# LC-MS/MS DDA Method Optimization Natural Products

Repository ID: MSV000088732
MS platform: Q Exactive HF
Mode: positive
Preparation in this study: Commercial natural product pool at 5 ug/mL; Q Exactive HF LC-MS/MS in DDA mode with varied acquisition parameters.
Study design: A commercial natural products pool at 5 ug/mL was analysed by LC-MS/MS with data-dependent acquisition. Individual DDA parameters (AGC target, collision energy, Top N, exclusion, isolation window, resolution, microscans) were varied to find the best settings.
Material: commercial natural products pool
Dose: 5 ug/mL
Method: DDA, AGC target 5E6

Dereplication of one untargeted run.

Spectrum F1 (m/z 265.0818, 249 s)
Tall, 40-100%: 164.034 [C8H6NO3+ (C4H7NO2 lost)] / 136.039 [C7H6NO2+ (C5H7NO3 lost)] / 144.081 [C10H10N+ (C2H3NO5 lost)]
Medium, 10-40%: 182.045 [C8H8NO4+ (C4H5NO lost)] / 122.097 / 154.050 [C7H8NO3+ (C5H5NO2 lost)]
Short, 0-10%: 74.061 [C3H8NO+ (C9H5NO4 lost)] / 235.123 / 263.155 / 237.087 [C11H13N2O4+ (CO lost)] / 209.092 [C10H13N2O3+ (C2O2 lost)] / 184.113 / 170.097 / 193.060 [C9H9N2O3+ (C3H4O2 lost)] / 236.129 / 249.138 / 108.081 / 219.077
Annotation: Ion formula C12H13N2O5+; adduct and structure open.
Candidates, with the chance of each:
- Streptomyceamide B, CC1OC(=O)c2cccc(NC=O)c2OC(=O)C1N as [M+H]+ (0.20)
- CC1OC(=O)C1NC(=O)c1cccc(NC=O)c1O as [M+H]+ (in silico) (0.09)
- N-(3-formamido-2-hydroxybenzoyl)-l-threonine, CC(O)C(NC(=O)c1cccc(NC=O)c1O)C(=O)O as [M+H-H2O]+ (0.06)
- not listed (0.65)

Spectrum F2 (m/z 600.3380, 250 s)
Tall, 40-100%: 174.113 [C8H16NO3+]
Medium, 10-40%: 88.076 [C4H10NO+] / 116.071 [C5H10NO2+] / 98.097 [C6H12N+] / 156.102 [C8H14NO2+]
Short, 0-10%: 87.045 [C4H7O2+] / 115.099 / 100.076 [C5H10NO+] / 58.066 [C3H8N+] / 132.102 [C6H14NO2+] / 84.081 [C5H10N+] / 101.084 / 114.092 [C6H12NO+] / 126.091 / 59.050 / 73.053 / 303.342
Annotation: Ion formula C30H50NO11+; adduct and structure open. Likely class: Organooxygen compounds.

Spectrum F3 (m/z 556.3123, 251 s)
Tall, 40-100%: 174.113 [C8H16NO3+] / 88.076 [C4H10NO+]
Medium, 10-40%: 116.071 [C5H10NO2+] / 98.097 [C6H12N+] / 156.102 [C8H14NO2+] / 87.045 [C4H7O2+]
Short, 0-10%: 132.102 [C6H14NO2+] / 100.076 [C5H10NO+] / 114.092 [C6H12NO+] / 115.099 / 58.066 [C3H8N+] / 101.084 / 84.081 [C5H10N+] / 73.053 / 59.050
Annotation: Ion formula C28H46NO10+; adduct and structure open. Likely class: Organooxygen compounds.

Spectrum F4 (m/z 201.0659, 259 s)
Tall, 40-100%: 145.076 [C9H9N2+ (C2O2 lost)] / 118.065 [C8H8N+ (C3HNO2 lost)]
Medium, 10-40%: 201.066 [precursor] / 146.060 [C9H8NO+ (C2HNO lost)] / 173.071 [C10H9N2O+ (CO lost)] / 91.055 [C7H7+ (C4H2N2O2 lost)]
Short, 0-10%: 119.049
Annotation: Ion formula C11H9N2O2+; adduct and structure open.

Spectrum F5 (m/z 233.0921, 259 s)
Tall, 40-100%: 201.066 [C11H9N2O2+ (CH4O lost)] / 219.077 [C11H11N2O3+ (CH2 lost)] / 145.076 [C9H9N2+ (C3H4O3 lost)]
Medium, 10-40%: 118.065 [C8H8N+ (C4H5NO3 lost)] / 173.071 [C10H9N2O+ (C2H4O2 lost)]
Short, 0-10%: 212.952 / 194.941 / 91.055 / 146.060 / 175.131 / 184.956 / 166.946
Annotation: C12H13N2O3+; most likely C12H12N2O3 as [M+H]+. No structure assigned.

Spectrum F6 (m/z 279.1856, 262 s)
Tall, 40-100%: 144.081 [C10H10N+ (C9H13N lost)]
Medium, 10-40%: 279.185 [precursor] / 107.086 [C8H11+ (C11H12N2 lost)] / 79.055 [C6H7+] / 173.107 [C11H13N2+ (C8H10 lost)] / 248.143 [C18H18N+ (CH5N lost)]
Short, 0-10%: 219.104 / 160.112 / 119.086 / 236.143
Annotation: C19H23N2+; most likely C19H22N2 as [M+H]+. No structure assigned.
Candidates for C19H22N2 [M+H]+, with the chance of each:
- CCC1=CC2CC3c4[nH]c5ccccc5c4CCN(C2)C13 (0.33)
- CCC12C=CC3C(C1)c1[nH]c4ccccc4c1CCN3C2 (0.06)
- CC1=CCC2C(C1)CN1CCc3c([nH]c4ccccc34)C21 (0.05)
- CCC1=CC2CCC1N1CCc3c([nH]c4ccccc34)C21 (in silico) (0.03)
- not listed (0.53)

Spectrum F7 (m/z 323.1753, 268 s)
Tall, 40-100%: 170.060 [C11H8NO+ (C9H15NO lost)] / 202.086 [C12H12NO2+ (C8H11N lost)] / 188.070 [C11H10NO2+ (C9H13N lost)] / 122.097 [C8H12N+]
Medium, 10-40%: 323.175 [precursor]
Short, 0-10%: 291.149 [C19H19N2O+ (CH4O lost)] / 142.065 / 115.054
Annotation: C20H23N2O2+; most likely C20H22N2O2 as [M+H]+. No structure assigned.
Candidates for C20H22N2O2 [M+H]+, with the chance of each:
- Akuammicine, CC=C1CN2CCC34C(=C(C(=O)OC)C1CC23)Nc1ccccc14 (0.38)
- not listed (0.62)

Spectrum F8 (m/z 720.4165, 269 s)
Tall, 40-100%: 174.112 [C8H16NO3+] / 101.060 [C5H9O2+]
Medium, 10-40%: 83.050 [C5H7O+] / 145.086 [C7H13O3+] / 88.076 [C4H10NO+] / 156.102 [C8H14NO2+]
Short, 0-10%: 98.097 [C6H12N+] / 116.071 [C5H10NO2+] / 127.075 [C7H11O2+] / 132.102 [C6H14NO2+] / 100.076 [C5H10NO+] / 58.066 / 114.091 / 87.044 / 558.327 / 115.099 / 101.084 / 55.055
Annotation: C35H62NO14+; most likely C35H61NO14 as [M+H]+. No structure assigned.

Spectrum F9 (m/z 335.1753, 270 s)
Tall, 40-100%: 168.081 [C12H10N+ (C9H13NO2 lost)] / 228.102 [C14H14NO2+ (C7H9N lost)]
Medium, 10-40%: 196.076 [C13H10NO+ (C8H13NO lost)] / 335.175 [precursor] / 214.086 [C13H12NO2+ (C8H11N lost)]
Short, 0-10%: 108.081 [C7H10N+] / 122.097 / 186.091 / 200.107 / 167.073
Annotation: Ion formula C21H23N2O2+; adduct and structure open.

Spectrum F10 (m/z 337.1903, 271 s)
Tall, 40-100%: 144.080 [C10H10N+ (C11H15NO2 lost)]
Medium, 10-40%: 93.070 [C7H9+] / 165.091 [C10H13O2+ (C11H12N2 lost)]
Short, 0-10%: 337.190 [precursor] / 173.107 [C11H13N2+ (C10H12O2 lost)] / 133.065 [C9H9O+] / 91.055 [C7H7+]
Annotation: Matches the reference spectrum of Catharanthine. Formula C21H24N2O2, ion [M+H]+, structure O(C)C(=O)C12CC3C=C(CC)C1N(CCc1c2[nH]c2ccccc12)C3. (Alkaloids and derivatives > Ibogan-type alkaloids)

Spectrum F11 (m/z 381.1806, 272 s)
Tall, 40-100%: 122.097 [C8H12N+] / 168.081 [C12H10N+]
Medium, 10-40%: 335.175 [C21H23N2O2+ (CH2O2 lost)] / 228.102 [C14H14NO2+ (C8H11NO2 lost)] / 93.070 [C7H9+] / 196.076 [C13H10NO+ (C9H15NO3 lost)]
Short, 0-10%: 214.086 [C13H12NO2+ (C9H13NO2 lost)] / 81.070 / 186.091
Annotation: C22H25N2O4+; most likely C22H24N2O4 as [M+H]+. No structure assigned.

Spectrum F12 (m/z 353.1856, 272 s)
Tall, 40-100%: 353.186 [precursor]
Medium, 10-40%: 144.081 [C10H10N+] / 136.112 [C9H14N+] / 321.160 [C20H21N2O2+ (CH4O lost)]
Short, 0-10%: 270.112 [C16H16NO3+ (C5H9N lost)] / 293.165 [C19H21N2O+ (C2H4O2 lost)] / 156.081 [C11H10N+ (C10H15NO3 lost)] / 182.097 [C13H12N+ (C8H13NO3 lost)] / 210.112 [C11H16NO3+ (C10H9N lost)] / 210.128 [C15H16N+ (C6H9NO3 lost)] / 210.091 [C14H12NO+ (C7H13NO2 lost)] / 335.175 [C21H23N2O2+ (H2O lost)] / 222.111 / 171.092 [C11H11N2+ (C10H14O3 lost)] / 251.154 [C17H19N2+ (C4H6O3 lost)] / 168.081 [C12H10N+ (C9H15NO3 lost)] / 186.091 [C12H12NO+ (C9H13NO2 lost)] / 275.154 [C19H19N2+ (C2H6O3 lost)]
Annotation: C21H25N2O3+; most likely C21H24N2O3 as [M+H]+. No structure assigned.
Candidates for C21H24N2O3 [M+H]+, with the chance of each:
- 1,2-didehydro-3-hydroxy-2,3-dihydrotabersonine, CCC12C=CCN3CCC4(C(=Nc5ccccc54)C(O)(C(=O)OC)C1)C32 (0.38)
- CCC1=CC2CN3CCC4(O)C(=Nc5ccccc54)C(C(=O)OC)(C2)C13 (0.05)
- CCC12C=CCN3CCc4c([nH]c5ccccc45)C(C(=O)OC)(C1)OC32 (0.04)
- not listed (0.53)
